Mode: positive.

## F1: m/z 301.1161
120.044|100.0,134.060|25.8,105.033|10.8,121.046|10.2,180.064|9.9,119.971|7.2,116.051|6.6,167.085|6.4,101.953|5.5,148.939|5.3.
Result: [M+H]+ of C16H16N2O4. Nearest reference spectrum 2,3-dihydroxy-N,N'-diphenylbutanediamide, O=C(Nc1ccccc1)C(O)C(O)C(=O)Nc1ccccc1; the fit is partial, so an isomer is as likely. Belongs to Benzenoids / Benzene and substituted derivatives. RT 3.9 min.
Peak assignments: 105.033 C7H5O+; 116.051 C8H6N+; 120.044 C7H6NO+; 134.060 C8H8NO+; 167.085 C13H11+; 180.064 C9H10NO3+

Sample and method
Instrument: maXis
Preparation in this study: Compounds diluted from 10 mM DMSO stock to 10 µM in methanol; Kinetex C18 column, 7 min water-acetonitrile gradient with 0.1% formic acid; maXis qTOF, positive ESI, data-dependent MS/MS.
Study design: Spectral library of NIH Natural Product Library compounds, each acquired as a single pure compound at 10 µM in methanol by LC-MS/MS. There is no biological comparison; the runs serve as reference spectra.
Material: natural product library compound MLS000863593
Method: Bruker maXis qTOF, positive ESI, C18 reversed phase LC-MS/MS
Run type: standard
Data set: NIH Natural Products Library
